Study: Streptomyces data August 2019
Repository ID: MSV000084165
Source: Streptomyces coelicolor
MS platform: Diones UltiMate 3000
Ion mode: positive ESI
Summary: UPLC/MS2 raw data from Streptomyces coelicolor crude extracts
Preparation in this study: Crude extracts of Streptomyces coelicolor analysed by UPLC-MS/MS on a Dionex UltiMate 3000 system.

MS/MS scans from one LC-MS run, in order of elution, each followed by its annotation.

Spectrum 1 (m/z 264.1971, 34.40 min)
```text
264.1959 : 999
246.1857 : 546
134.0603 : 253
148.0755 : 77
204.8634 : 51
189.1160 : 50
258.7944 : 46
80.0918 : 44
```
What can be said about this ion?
Ion C16H26NO2+, likely [M+H]+ of C16H25NO2; structure open.
Peaks:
  m/z 264.1959 precursor
  m/z 246.1857 C16H24NO+ (H2O lost)
  m/z 134.0603 C8H8NO+ (C8H18O lost)

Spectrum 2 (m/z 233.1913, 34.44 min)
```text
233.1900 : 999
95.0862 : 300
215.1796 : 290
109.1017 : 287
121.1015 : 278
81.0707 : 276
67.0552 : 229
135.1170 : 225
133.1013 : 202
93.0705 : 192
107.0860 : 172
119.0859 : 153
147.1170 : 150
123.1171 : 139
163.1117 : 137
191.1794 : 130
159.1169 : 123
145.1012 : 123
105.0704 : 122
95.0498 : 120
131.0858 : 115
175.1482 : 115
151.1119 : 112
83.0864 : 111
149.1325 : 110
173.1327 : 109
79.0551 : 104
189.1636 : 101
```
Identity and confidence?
Ion formula C16H25O+; adduct and structure open.
Peaks:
  m/z 233.1900 precursor
  m/z 175.1482 C13H19+ (C3H6O lost)
  m/z 173.1327 C13H17+ (C3H8O lost)
  m/z 163.1117 C11H15O+ (C5H10 lost)
  m/z 159.1169 C12H15+ (C4H10O lost)
  m/z 151.1119 C10H15O+ (C6H10 lost)
  m/z 149.1325 C11H17+ (C5H8O lost)
  m/z 147.1170 C11H15+ (C5H10O lost)
  m/z 145.1012 C11H13+ (C5H12O lost)
  m/z 135.1170 C10H15+ (C6H10O lost)
  m/z 133.1013 C10H13+ (C6H12O lost)
  m/z 131.0858 C10H11+ (C6H14O lost)
  m/z 123.1171 C9H15+ (C7H10O lost)
  m/z 121.1015 C9H13+ (C7H12O lost)
  m/z 119.0859 C9H11+ (C7H14O lost)
  m/z 109.1017 C8H13+ (C8H12O lost)
  m/z 107.0860 C8H11+ (C8H14O lost)
  m/z 105.0704 C8H9+ (C8H16O lost)
  m/z 95.0862 C7H11+ (C9H14O lost)
  m/z 95.0498 C6H7O+ (C10H18 lost)
  m/z 93.0705 C7H9+ (C9H16O lost)
  m/z 83.0864 C6H11+ (C10H14O lost)
  m/z 81.0707 C6H9+ (C10H16O lost)
  m/z 79.0551 C6H7+ (C10H18O lost)
  m/z 67.0552 C5H7+ (C11H18O lost)

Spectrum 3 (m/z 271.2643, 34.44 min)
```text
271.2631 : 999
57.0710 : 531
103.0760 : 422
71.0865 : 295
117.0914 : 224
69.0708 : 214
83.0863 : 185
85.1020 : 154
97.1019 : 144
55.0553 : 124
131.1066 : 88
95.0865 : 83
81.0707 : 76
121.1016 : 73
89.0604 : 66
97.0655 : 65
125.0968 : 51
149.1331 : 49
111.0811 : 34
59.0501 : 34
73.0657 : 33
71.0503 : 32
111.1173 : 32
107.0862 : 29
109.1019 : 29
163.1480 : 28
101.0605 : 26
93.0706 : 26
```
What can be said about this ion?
Ion C17H35O2+, likely [M+H]+ of C17H34O2; structure open. Class: Fatty Acyls.
Ranked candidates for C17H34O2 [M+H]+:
  Methyl hexadecanoate, CCCCCCCCCCCCCCCC(=O)OC (38%)
  not listed (62%)
Peaks:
  m/z 271.2631 precursor
  m/z 149.1331 C11H17+ (C6H18O2 lost)
  m/z 131.1066 C7H15O2+ (C10H20 lost)
  m/z 125.0968 C8H13O+ (C9H22O lost)
  m/z 121.1016 C9H13+ (C8H22O2 lost)
  m/z 117.0914 C6H13O2+ (C11H22 lost)
  m/z 111.1173 C8H15+ (C9H20O2 lost)
  m/z 111.0811 C7H11O+ (C10H24O lost)
  m/z 109.1019 C8H13+ (C9H22O2 lost)
  m/z 107.0862 C8H11+ (C9H24O2 lost)
  m/z 103.0760 C5H11O2+ (C12H24 lost)
  m/z 101.0605 C5H9O2+ (C12H26 lost)
  m/z 97.1019 C7H13+ (C10H22O2 lost)
  m/z 97.0655 C6H9O+ (C11H26O lost)
  m/z 95.0865 C7H11+ (C10H24O2 lost)
  m/z 93.0706 C7H9+ (C10H26O2 lost)
  m/z 85.1020 C6H13+ (C11H22O2 lost)
  m/z 83.0863 C6H11+ (C11H24O2 lost)
  m/z 81.0707 C6H9+ (C11H26O2 lost)
  m/z 73.0657 C4H9O+ (C13H26O lost)
  m/z 71.0865 C5H11+
  m/z 71.0503 C4H7O+
  m/z 69.0708 C5H9+
  m/z 59.0501 C3H7O+
  m/z 57.0710 C4H9+
  m/z 55.0553 C4H7+

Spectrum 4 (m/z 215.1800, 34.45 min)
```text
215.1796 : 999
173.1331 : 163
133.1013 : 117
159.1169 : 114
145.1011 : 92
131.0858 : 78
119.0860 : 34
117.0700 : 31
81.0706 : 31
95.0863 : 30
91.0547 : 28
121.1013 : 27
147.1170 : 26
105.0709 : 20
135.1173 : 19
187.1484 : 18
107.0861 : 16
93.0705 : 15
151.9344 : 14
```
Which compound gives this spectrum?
Ion formula C16H23+; adduct and structure open.
Peaks:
  m/z 215.1796 precursor
  m/z 187.1484 C14H19+ (C2H4 lost)
  m/z 173.1331 C13H17+ (C3H6 lost)
  m/z 159.1169 C12H15+ (C4H8 lost)
  m/z 147.1170 C11H15+ (C5H8 lost)
  m/z 145.1011 C11H13+ (C5H10 lost)
  m/z 135.1173 C10H15+ (C6H8 lost)
  m/z 133.1013 C10H13+ (C6H10 lost)
  m/z 131.0858 C10H11+ (C6H12 lost)
  m/z 121.1013 C9H13+ (C7H10 lost)
  m/z 119.0860 C9H11+ (C7H12 lost)
  m/z 117.0700 C9H9+ (C7H14 lost)
  m/z 107.0861 C8H11+ (C8H12 lost)
  m/z 105.0709 C8H9+ (C8H14 lost)
  m/z 95.0863 C7H11+ (C9H12 lost)
  m/z 93.0705 C7H9+ (C9H14 lost)
  m/z 91.0547 C7H7+ (C9H16 lost)
  m/z 81.0706 C6H9+ (C10H14 lost)

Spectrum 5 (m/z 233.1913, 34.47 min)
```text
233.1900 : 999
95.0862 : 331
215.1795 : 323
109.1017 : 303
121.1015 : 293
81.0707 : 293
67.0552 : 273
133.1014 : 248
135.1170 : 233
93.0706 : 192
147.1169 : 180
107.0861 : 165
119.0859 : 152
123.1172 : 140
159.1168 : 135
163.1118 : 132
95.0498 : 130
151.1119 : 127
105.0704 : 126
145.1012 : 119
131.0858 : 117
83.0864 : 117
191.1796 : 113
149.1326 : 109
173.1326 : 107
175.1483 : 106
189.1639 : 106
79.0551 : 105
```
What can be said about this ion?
Ion formula C16H25O+; adduct and structure open.
Peaks:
  m/z 233.1900 precursor
  m/z 191.1796 C14H23+ (C2H2O lost)
  m/z 189.1639 C14H21+ (C2H4O lost)
  m/z 175.1483 C13H19+ (C3H6O lost)
  m/z 173.1326 C13H17+ (C3H8O lost)
  m/z 163.1118 C11H15O+ (C5H10 lost)
  m/z 159.1168 C12H15+ (C4H10O lost)
  m/z 151.1119 C10H15O+ (C6H10 lost)
  m/z 149.1326 C11H17+ (C5H8O lost)
  m/z 147.1169 C11H15+ (C5H10O lost)
  m/z 145.1012 C11H13+ (C5H12O lost)
  m/z 135.1170 C10H15+ (C6H10O lost)
  m/z 133.1014 C10H13+ (C6H12O lost)
  m/z 131.0858 C10H11+ (C6H14O lost)
  m/z 123.1172 C9H15+ (C7H10O lost)
  m/z 121.1015 C9H13+ (C7H12O lost)
  m/z 119.0859 C9H11+ (C7H14O lost)
  m/z 109.1017 C8H13+ (C8H12O lost)
  m/z 107.0861 C8H11+ (C8H14O lost)
  m/z 105.0704 C8H9+ (C8H16O lost)
  m/z 95.0862 C7H11+ (C9H14O lost)
  m/z 95.0498 C6H7O+ (C10H18 lost)
  m/z 93.0706 C7H9+ (C9H16O lost)
  m/z 83.0864 C6H11+ (C10H14O lost)
  m/z 81.0707 C6H9+ (C10H16O lost)
  m/z 79.0551 C6H7+ (C10H18O lost)
  m/z 67.0552 C5H7+ (C11H18O lost)
